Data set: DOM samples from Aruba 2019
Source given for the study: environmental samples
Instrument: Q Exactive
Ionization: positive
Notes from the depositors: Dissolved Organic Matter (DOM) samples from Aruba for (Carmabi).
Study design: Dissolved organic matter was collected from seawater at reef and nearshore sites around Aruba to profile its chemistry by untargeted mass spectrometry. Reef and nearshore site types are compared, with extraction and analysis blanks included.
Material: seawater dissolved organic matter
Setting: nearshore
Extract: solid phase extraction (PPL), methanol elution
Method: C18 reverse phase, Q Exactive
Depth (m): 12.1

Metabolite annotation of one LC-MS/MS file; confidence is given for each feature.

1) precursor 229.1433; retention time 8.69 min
81.0705 <0.217> [C6H9+] 83.0497 <0.284> [C5H7O+] 83.0861 <0.181> [C6H11+] 91.0216 <0.130> 95.0859 <0.381> [C7H11+] 97.0652 <0.154> [C6H9O+] 97.1018 <0.111> [C7H13+] 99.0809 <0.170> [C6H11O+] 107.0860 <0.111> [C8H11+] 109.1015 <0.424> [C8H13+] 111.0444 <1.000> [C6H7O2+] 115.0756 <0.437> [C6H11O2+] 119.0857 <0.178> [C9H11+] 123.1170 <0.205> [C9H15+] 129.0547 <0.577> [C6H9O3+] 133.1015 <0.137> [C10H13+ (loss of C2H8O4)] 135.1169 <0.240> [C10H15+ (loss of C2H6O4)] 143.0703 <0.407> [C7H11O3+ (loss of C5H10O)] 161.0808 <0.310> [C7H13O4+ (loss of C5H8)] 165.1638 <0.215> 175.1482 <0.319> 229.1429 <0.849> [C12H21O4+ precursor]
Result: The ion is C12H21O4+. Confidence 0.99.

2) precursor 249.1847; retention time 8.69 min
81.0704 <0.240> [C6H9+] 93.0704 <0.269> [C7H9+] 95.0860 <0.430> [C7H11+] 105.0702 <0.232> [C8H9+] 107.0859 <0.391> [C8H11+] 109.1015 <0.314> [C8H13+] 119.0857 <0.311> [C9H11+] 121.1014 <0.394> [C9H13+] 133.1012 <0.481> [C10H13+] 135.1169 <0.477> [C10H15+] 145.1010 <0.198> [C11H13+] 147.1166 <0.218> [C11H15+] 171.1167 <0.203> [C13H15+ (loss of C3H10O2)] 185.1324 <0.378> [C14H17+ (loss of C2H8O2)] 189.1275 <0.591> [C13H17O+ (loss of C3H8O)] 189.1636 <0.316> [C14H21+ (loss of C2H4O2)] 203.1434 <0.243> [C14H19O+ (loss of C2H6O)] 213.1640 <0.299> [C16H21+ (loss of 2 H2O)] 231.0654 <0.257> 231.1377 <0.331> 231.1741 <0.511> [C16H23O+ (loss of H2O)] 249.1855 <1.000> [C16H25O2+ precursor]
Result: The ion is C16H25O2+. Confidence 1.00.

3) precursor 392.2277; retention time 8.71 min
83.0498 <0.055> [C5H7O+] 101.0601 <0.061> [C5H9O2+] 111.0443 <0.275> [C6H7O2+] 115.0757 <0.084> [C6H11O2+] 129.0547 <0.170> [C6H9O3+] 143.0703 <0.172> [C7H11O3+] 147.0653 <0.049> [C6H11O4+] 149.0234 <0.101> [C8H5O3+] 150.0266 <0.053> 161.0808 <0.139> [C7H13O4+] 215.1278 <0.628> [C11H19O4+] 229.1434 <1.000> [C12H21O4+] 247.1540 <0.040> [C12H23O5+]
Result: C18H34NO8+; most likely C18H30O8 as [M+NH4]+. No structure assigned. Class: Carboxylic acids and derivatives. Confidence 1.00.
Chance of each structure for C18H30O8 [M+NH4]+: CC(C)(COC(=O)CCCCCC(=O)O)COC(=O)CCCCC(=O)O (in silico) (0.15) | not listed (0.85)

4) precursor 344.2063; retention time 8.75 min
95.0847 <0.080> [C7H11+] 107.0858 <0.076> [C8H11+] 121.1000 <0.060> 123.0807 <0.053> [C8H11O+] 149.0961 <0.135> [C10H13O+] 157.1013 <0.061> [C12H13+] 185.1324 <0.150> [C14H17+] 199.1483 <0.142> [C15H19+] 203.1430 <0.344> [C14H19O+] 217.1588 <0.201> [C15H21O+] 221.1897 <0.060> [C15H25O+] 227.1430 <0.207> [C16H19O+] 245.1535 <1.000> [C16H21O2+ (loss of CH9NO4)] 263.1643 <0.459> [C16H23O3+ (loss of CH7NO3)] 263.2000 <0.106> 273.1848 <0.096> 281.1174 <0.073> 281.1752 <0.107> [C16H25O4+ (loss of CH5NO2)] 281.2112 <0.056> 291.1956 <0.176> 309.2057 <0.112> 327.2164 <0.083>
Result: C17H30NO6+; most likely C17H26O6 as [M+NH4]+. No structure assigned. Confidence 0.96.
Chance of each structure for C17H26O6 [M+NH4]+: CC1C(O)C(CC(=O)O)C(=O)C2(C)C3CC(C)(C)C3C(O)C12O (0.06) | CC1CCC2C(C)C(CC(=O)O)OC3OC4(C)CCC1C32OO4 (0.05) | not listed (0.89)

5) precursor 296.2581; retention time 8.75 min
79.0548 <0.107> [C6H7+] 81.0704 <0.733> [C6H9+] 83.0861 <0.174> [C6H11+] 93.0703 <0.220> [C7H9+] 95.0859 <0.868> [C7H11+] 97.0652 <0.120> [C6H9O+] 97.1016 <0.117> [C7H13+] 105.0701 <0.105> [C8H9+] 107.0858 <0.261> [C8H11+] 109.1015 <0.484> [C8H13+] 119.0860 <0.128> [C9H11+] 121.1013 <0.369> [C9H13+] 123.1169 <0.203> [C9H15+] 133.1011 <0.134> [C10H13+] 135.1168 <0.282> [C10H15+] 147.1167 <0.151> [C11H15+] 149.1323 <0.120> [C11H17+] 161.1324 <0.155> [C12H17+] 221.1902 <0.203> [C15H25O+ (loss of C3H9NO)] 243.2107 <0.121> [C18H27+ (loss of 2 H2O + NH3)] 261.2211 <0.380> [C18H29O+ (loss of H2O + NH3)] 279.2316 <1.000> [C18H31O2+ (loss of NH3)]
Result: The ion is C18H34NO2+. Confidence 1.00.

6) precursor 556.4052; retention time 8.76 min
97.0652 <0.179> [C6H9O+] 99.0804 <0.056> [C6H11O+] 115.0756 <0.798> [C6H11O2+] 117.0912 <1.000> [C6H13O2+] 173.1175 <0.041> [C9H17O3+] 175.1329 <0.363> [C9H19O3+] 233.1745 <0.121> [C12H25O4+]
Result: C27H58NO10+; most likely C27H54O10 as [M+NH4]+. No structure assigned. Confidence 0.96.

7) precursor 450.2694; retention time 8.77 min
83.0497 <0.084> [C5H7O+] 97.0652 <0.046> [C6H9O+] 101.0601 <0.187> [C5H9O2+] 111.0443 <0.613> [C6H7O2+] 115.0756 <0.184> [C6H11O2+] 129.0547 <0.479> [C6H9O3+] 143.0702 <0.563> [C7H11O3+] 147.0651 <0.218> [C6H11O4+] 161.0807 <0.702> [C7H13O4+] 183.1016 <0.175> [C10H15O3+] 201.1120 <0.406> [C10H17O4+] 215.1277 <1.000> [C11H19O4+] 233.1382 <0.048> [C11H21O5+] 361.1853 <0.092> [C17H29O8+ (loss of C4H11NO)]
Result: C21H40NO9+; most likely C21H36O9 as [M+NH4]+. No structure assigned. Confidence 0.98.

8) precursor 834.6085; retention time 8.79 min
119.0858 <0.044> [C9H11+] 213.1654 <0.045> 245.1527 <0.059> 267.2693 <0.042> [C18H35O+] 319.2404 <0.047> 337.2532 <0.078> [C24H33O+] 350.9212 <0.045> 355.2629 <1.000> [C24H35O2+] 373.2735 <0.640> [C24H37O3+] 391.2846 <0.049> [C24H39O4+] 426.3210 <0.120> [C24H44NO5+] 646.1063 <0.042> 773.1487 <0.055>
Result: The ion is C48H84NO10+. Confidence 0.95.

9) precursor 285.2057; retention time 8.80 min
81.0705 <0.587> [C6H9+] 83.0861 <0.392> [C6H11+] 93.0704 <0.329> [C7H9+] 95.0860 <1.000> [C7H11+] 97.1016 <0.308> [C7H13+] 107.0859 <0.643> [C8H11+] 109.1015 <0.976> [C8H13+] 111.0807 <0.306> [C7H11O+] 119.0857 <0.309> [C9H11+] 121.1014 <0.720> [C9H13+] 123.1170 <0.974> [C9H15+] 133.1013 <0.406> [C10H13+] 135.1168 <0.294> [C10H15+] 147.1169 <0.386> [C11H15+] 161.1325 <0.264> 163.1482 <0.430> [C12H19+] 203.1794 <0.893> [C15H23+ (loss of CH6O4)] 221.1901 <0.259> [C15H25O+ (loss of CH2O2 + H2O)] 239.2004 <0.487> [C15H27O2+ (loss of CH2O2)] 240.2321 <0.285> 249.1848 <0.536> [C16H25O2+ (loss of 2 H2O)] 267.1924 <0.340>
Result: C16H29O4+; most likely C16H28O4 as [M+H]+. No structure assigned. Confidence 0.72.

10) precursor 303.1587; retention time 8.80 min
81.0705 <0.139> [C6H9+] 83.0860 <0.092> [C6H11+] 93.0704 <0.121> [C7H9+] 95.0861 <0.146> [C7H11+] 105.0702 <0.095> [C8H9+] 107.0858 <0.166> [C8H11+] 109.1015 <0.189> [C8H13+] 119.0858 <0.140> [C9H11+] 121.1013 <0.135> [C9H13+] 133.1012 <0.135> [C10H13+] 145.1011 <0.092> [C11H13+] 147.1169 <0.114> [C11H15+] 159.1169 <0.118> [C12H15+] 201.0908 <0.102> [C13H13O2+] 203.1066 <0.136> [C13H15O2+] 227.1068 <0.096> [C15H15O2+ (loss of C3H8O2)] 243.1375 <0.124> [C16H19O2+ (loss of C2H4O2)] 245.1170 <0.348> [C15H17O3+ (loss of C3H6O)] 261.1485 <0.110> [C16H21O3+ (loss of C2H2O)] 268.1989 <0.122> 285.1849 <0.123> 303.1582 <1.000> [C18H23O4+ precursor]
Result: The ion is C18H23O4+. Confidence 0.99.

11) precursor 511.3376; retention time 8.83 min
76.0399 <0.066> [C2H6NO2+] 158.0811 <0.063> [C7H12NO3+] 199.1480 <0.045> [C15H19+] 209.1325 <0.131> [C16H17+] 213.1637 <0.066> [C16H21+] 227.1431 <0.104> [C16H19O+] 227.1786 <0.049> 319.2419 <0.223> [C24H31+] 337.2523 <0.405> [C24H33O+] 412.2845 <1.000> [C26H38NO3+ (loss of CH9NO4)] 430.2953 <0.058> [C26H40NO4+ (loss of CH7NO3)] 458.2898 <0.138> [C27H40NO5+ (loss of 2 H2O + NH3)] 476.3011 <0.058> [C27H42NO6+ (loss of H2O + NH3)] 494.3106 <0.043> [C27H44NO7+ (loss of NH3)]
Result: C27H47N2O7+; most likely C27H43NO7 as [M+NH4]+. No structure assigned. Class: Steroids and steroid derivatives. Confidence 0.98.

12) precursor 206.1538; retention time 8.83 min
100.0761 <0.115> [C5H10NO+] 119.0494 <0.094> [C8H7O+ (loss of C5H13N)] 123.0806 <0.043> [C8H11O+ (loss of C5H9N)] 133.0648 <1.000> [C9H9O+ (loss of C4H11N)] 206.1539 <0.907> [C13H20NO+ precursor]
Result: C13H20NO+; most likely C13H19NO as [M+H]+. No structure assigned. Class: Benzene and substituted derivatives. Confidence 0.99.

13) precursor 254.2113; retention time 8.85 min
81.0704 <0.287> [C6H9+] 83.0860 <0.175> [C6H11+] 93.0703 <0.192> [C7H9+] 95.0497 <0.231> [C6H7O+] 95.0860 <0.384> [C7H11+] 107.0860 <0.218> [C8H11+] 108.0890 <0.146> 109.1014 <0.372> [C8H13+] 121.1015 <0.271> [C9H13+] 127.0756 <0.152> [C7H11O2+] 135.1171 <0.256> [C10H15+] 152.1437 <0.170> [C10H18N+] 160.1203 <0.139> 176.1516 <0.146> 190.1673 <0.196> 191.1790 <0.147> [C14H23+ (loss of CH5NO2)] 194.1621 <0.147> 208.2061 <0.464> [C14H26N+ (loss of CH2O2)] 218.1622 <0.348> 236.1721 <0.375> 236.2005 <0.160> [C15H26NO+ (loss of H2O)] 254.2111 <1.000> [C15H28NO2+ precursor]
Result: The ion is C15H28NO2+. Confidence 0.98.

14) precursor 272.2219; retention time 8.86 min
81.0690 <0.094> [C6H9+] 83.0846 <0.047> 93.0688 <0.048> 95.0844 <0.154> 97.1000 <0.067> 107.0843 <0.060> 109.0999 <0.123> 121.0998 <0.109> 135.1168 <0.109> [C10H15+] 152.1428 <0.064> [C10H18N+] 190.1670 <0.095> 191.1793 <0.096> [C14H23+ (loss of CH7NO3)] 200.1512 <0.086> 208.1768 <0.148> 208.2050 <0.216> 213.1852 <0.065> [C13H25O2+ (loss of C2H5NO)] 218.1623 <0.057> 226.2156 <0.047> 236.1721 <0.249> 236.1998 <0.082> 237.1853 <0.103> [C15H25O2+ (loss of H2O + NH3)] 254.2112 <1.000> [C15H28NO2+ (loss of H2O)]
Result: The ion is C15H30NO3+. This ion alone may not settle the call. Confidence 0.97.

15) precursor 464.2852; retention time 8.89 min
83.0497 <0.045> [C5H7O+] 101.0601 <0.141> [C5H9O2+] 111.0443 <0.257> [C6H7O2+] 129.0547 <0.245> [C6H9O3+] 147.0651 <0.147> [C6H11O4+] 197.1172 <0.047> [C11H17O3+] 215.1277 <1.000> [C11H19O4+] 301.2007 <0.199> [C16H29O5+] 429.2483 <0.479> [C22H37O8+ (loss of H2O + NH3)]
Result: C22H42NO9+; most likely C22H38O9 as [M+NH4]+. No structure assigned. Class: Carboxylic acids and derivatives. Confidence 0.99.

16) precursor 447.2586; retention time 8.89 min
83.0497 <0.059> [C5H7O+] 101.0601 <0.177> [C5H9O2+] 111.0444 <0.317> [C6H7O2+] 129.0548 <0.308> [C6H9O3+] 147.0652 <0.185> [C6H11O4+] 197.1172 <0.054> [C11H17O3+] 215.1278 <1.000> [C11H19O4+] 301.2007 <0.182> [C16H29O5+] 429.2485 <0.355> [C22H37O8+ (loss of H2O)]
Result: C22H39O9+; most likely C22H38O9 as [M+H]+. No structure assigned. Class: Carboxylic acids and derivatives. Confidence 0.96.

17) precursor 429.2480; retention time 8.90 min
81.0705 <0.125> [C6H9+] 83.0497 <0.172> [C5H7O+] 83.0860 <0.153> [C6H11+] 87.0447 <0.081> [C4H7O2+] 93.0705 <0.084> [C7H9+] 95.0862 <0.150> [C7H11+] 97.0652 <0.077> [C6H9O+] 101.0602 <0.327> [C5H9O2+] 105.0702 <0.081> [C8H9+] 107.0858 <0.131> [C8H11+] 109.1015 <0.081> [C8H13+] 111.0445 <0.544> [C6H7O2+] 121.1016 <0.096> [C9H13+] 125.0002 <0.156> 129.0549 <0.492> [C6H9O3+] 133.1017 <0.081> [C10H13+] 147.0654 <0.257> [C6H11O4+] 179.1073 <0.174> [C11H15O2+] 197.1175 <0.091> [C11H17O3+] 215.1277 <1.000> [C11H19O4+] 225.0885 <0.229> 257.2116 <0.125> [C15H29O3+]
Result: The ion is C22H37O8+. Confidence 0.99.

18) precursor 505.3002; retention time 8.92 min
81.0706 <0.073> [C6H9+] 83.0497 <0.153> [C5H7O+] 95.0859 <0.093> [C7H11+] 101.0601 <0.553> [C5H9O2+] 107.0856 <0.093> [C8H11+] 109.1016 <0.054> [C8H13+] 111.0444 <0.775> [C6H7O2+] 123.0812 <0.062> [C8H11O+] 125.0965 <0.057> [C8H13O+] 129.0548 <1.000> [C6H9O3+] 133.1013 <0.055> [C10H13+] 135.0804 <0.057> [C9H11O+] 147.0652 <0.603> [C6H11O4+] 173.1330 <0.060> [C13H17+] 179.1065 <0.058> [C11H15O2+] 183.1018 <0.184> [C10H15O3+] 197.1177 <0.060> [C11H17O3+] 201.1121 <0.848> [C10H17O4+] 215.1275 <0.490> [C11H19O4+] 287.1853 <0.102> [C15H27O5+] 415.2323 <0.658> [C21H35O8+ (loss of C4H10O2)] 487.2873 <0.123>
Result: C25H45O10+; most likely C25H44O10 as [M+H]+. No structure assigned. Confidence 0.83.

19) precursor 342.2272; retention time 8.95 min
95.0860 <0.207> [C7H11+] 97.0652 <0.358> [C6H9O+] 99.0808 <0.940> [C6H11O+] 107.0858 <0.179> [C8H11+] 109.0650 <0.198> [C7H9O+] 109.1015 <0.284> [C8H13+] 111.0807 <0.169> [C7H11O+] 113.0600 <0.936> [C6H9O2+] 119.0855 <0.173> [C9H11+] 121.1015 <0.198> [C9H13+] 123.0807 <0.231> [C8H11O+] 125.0963 <0.192> [C8H13O+] 127.0755 <1.000> [C7H11O2+] 137.0961 <0.246> [C9H13O+] 179.1066 <0.657> [C11H15O2+] 185.1174 <0.163> [C10H17O3+] 249.1481 <0.190> [C15H21O3+ (loss of C3H11NO2)] 261.1852 <0.257> [C17H25O2+ (loss of CH7NO3)] 279.1948 <0.192> 289.1801 <0.307> [C18H25O3+ (loss of 2 H2O + NH3)] 307.1908 <0.803> [C18H27O4+ (loss of H2O + NH3)] 325.2010 <0.343> [C18H29O5+ (loss of NH3)]
Result: The ion is C18H32NO5+. Confidence 1.00.

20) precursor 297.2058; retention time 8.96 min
81.0705 <0.543> [C6H9+] 83.0860 <0.242> [C6H11+] 93.0704 <0.321> [C7H9+] 95.0860 <1.000> [C7H11+] 97.0652 <0.260> [C6H9O+] 105.0702 <0.274> [C8H9+] 107.0858 <0.610> [C8H11+] 109.0651 <0.282> [C7H9O+] 109.1015 <0.760> [C8H13+] 119.0857 <0.373> [C9H11+] 121.1014 <0.535> [C9H13+] 123.0805 <0.303> [C8H11O+] 123.1170 <0.532> [C9H15+] 133.1012 <0.339> [C10H13+] 135.1169 <0.632> [C10H15+] 147.1167 <0.389> [C11H15+] 149.1325 <0.259> [C11H17+] 175.1480 <0.343> [C13H19+] 233.1895 <0.268> [C16H25O+ (loss of CH2O2 + H2O)] 251.2011 <0.333> [C16H27O2+ (loss of CH2O2)] 261.1849 <0.440> [C17H25O2+ (loss of 2 H2O)] 279.1958 <0.394> [C17H27O3+ (loss of H2O)]
Result: The ion is C17H29O4+. Confidence 0.97.

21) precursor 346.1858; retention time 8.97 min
95.0860 <0.060> [C7H11+] 119.0858 <0.066> [C9H11+] 133.1012 <0.105> [C10H13+] 149.0961 <0.068> [C10H13O+] 161.0961 <0.260> [C11H13O+] 163.0753 <0.233> [C10H11O2+] 167.0704 <0.057> [C9H11O3+] 177.0910 <0.164> [C11H13O2+] 179.1066 <0.061> [C11H15O2+] 181.0495 <0.174> [C9H9O4+] 187.0750 <0.067> [C12H11O2+] 193.1224 <0.081> [C12H17O2+] 205.0859 <0.294> 219.1015 <0.464> [C13H15O3+] 223.0963 <0.118> 237.1120 <0.274> [C13H17O4+] 241.0704 <0.089> 247.0961 <0.131> [C14H15O4+ (loss of C2H13NO3)] 265.1069 <0.218> [C14H17O5+ (loss of C2H11NO2)] 279.1226 <0.240> [C15H19O5+ (loss of CH9NO2)] 293.2103 <0.057> 297.1332 <1.000> [C15H21O6+ (loss of CH7NO)]
Result: C16H28NO7+; most likely C16H24O7 as [M+NH4]+. No structure assigned. Confidence 0.99.

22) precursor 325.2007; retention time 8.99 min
81.0704 <0.496> [C6H9+] 93.0704 <0.475> [C7H9+] 95.0860 <1.000> [C7H11+] 97.0653 <0.902> [C6H9O+] 99.0808 <0.602> [C6H11O+] 105.0701 <0.372> [C8H9+] 107.0858 <0.513> [C8H11+] 109.0652 <0.451> [C7H9O+] 109.1015 <0.880> [C8H13+] 113.0601 <0.456> [C6H9O2+] 119.0858 <0.385> [C9H11+] 121.1014 <0.724> [C9H13+] 123.0807 <0.871> [C8H11O+] 123.1169 <0.368> [C9H15+] 125.0961 <0.535> [C8H13O+] 127.0754 <0.706> [C7H11O2+] 133.1014 <0.403> [C10H13+] 135.1170 <0.299> [C10H15+] 137.0962 <0.550> [C9H13O+] 261.1852 <0.332> [C17H25O2+ (loss of CH2O2 + H2O)] 289.1800 <0.542> [C18H25O3+ (loss of 2 H2O)] 307.1912 <0.310> [C18H27O4+ (loss of H2O)]
Result: Ion formula probably C18H29O5+. Confidence 0.76. Co-elutes with 19, which gives this ion as a fragment: possibly formed in the source.

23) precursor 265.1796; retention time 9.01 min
81.0704 <0.254> [C6H9+] 95.0860 <0.356> [C7H11+] 107.0859 <0.365> [C8H11+] 109.1015 <0.384> [C8H13+] 111.0443 <1.000> [C6H7O2+] 111.1171 <0.347> [C8H15+] 113.0599 <0.237> [C6H9O2+] 119.0858 <0.188> [C9H11+] 121.1014 <0.427> [C9H13+] 123.1169 <0.231> [C9H15+] 125.0961 <0.182> [C8H13O+] 135.1168 <0.220> [C10H15+] 145.1012 <0.257> [C11H13+] 149.0962 <0.184> [C10H13O+] 159.1167 <0.199> [C12H15+] 163.1117 <0.232> [C11H15O+] 163.1482 <0.180> [C12H19+] 167.1067 <0.311> [C10H15O2+ (loss of C6H10O)] 219.1743 <0.514> [C15H23O+ (loss of CH2O2)] 247.1334 <0.258> 247.1697 <0.384> [C16H23O2+ (loss of H2O)] 265.1801 <0.424> [C16H25O3+ precursor]
Result: The ion is C16H25O3+. Confidence 1.00.

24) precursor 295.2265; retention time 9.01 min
79.0548 <0.186> [C6H7+] 81.0705 <0.209> [C6H9+] 93.0704 <0.216> [C7H9+] 95.0496 <0.143> [C6H7O+] 95.0860 <0.251> [C7H11+] 97.0652 <0.363> [C6H9O+] 99.0809 <0.135> [C6H11O+] 105.0702 <0.119> [C8H9+] 107.0858 <0.205> [C8H11+] 109.1014 <0.219> [C8H13+] 119.0856 <0.133> [C9H11+] 121.1014 <0.226> [C9H13+] 123.0806 <0.191> [C8H11O+] 133.1012 <0.116> [C10H13+] 135.1169 <0.128> [C10H15+] 137.0962 <0.138> [C9H13O+] 147.1168 <0.104> [C11H15+] 151.1117 <0.266> [C10H15O+] 171.1378 <0.092> [C10H19O2+] 172.1413 <0.211> 277.2158 <0.745> [C18H29O2+ (loss of H2O)] 295.2262 <1.000> [C18H31O3+ precursor]
Result: The ion is C18H31O3+. Confidence 1.00.

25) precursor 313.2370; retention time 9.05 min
79.0549 <0.254> [C6H7+] 81.0705 <0.545> [C6H9+] 85.1017 <0.812> [C6H13+] 91.0547 <0.186> [C7H7+] 93.0704 <0.404> [C7H9+] 95.0860 <1.000> [C7H11+] 97.0653 <0.328> [C6H9O+] 105.0703 <0.221> [C8H9+] 107.0859 <0.360> [C8H11+] 109.1015 <0.349> [C8H13+] 113.0964 <0.804> [C7H13O+] 119.0857 <0.237> [C9H11+] 121.1014 <0.650> [C9H13+] 135.1171 <0.211> [C10H15+] 139.1118 <0.326> [C9H15O+] 147.1169 <0.298> [C11H15+] 149.0961 <0.252> [C10H13O+] 155.1068 <0.211> 165.1272 <0.330> [C11H17O+] 183.1380 <0.191> 277.2159 <0.613> [C18H29O2+ (loss of 2 H2O)] 295.2270 <0.734> [C18H31O3+ (loss of H2O)]
Result: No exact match. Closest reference: FA 18:2;O3 ([M+H-H2O]+ 311.2217), shifted by +2.0157 (+H2). (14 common, 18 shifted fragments) Ion formula C18H33O4+. Treat the relationship as a lead only.
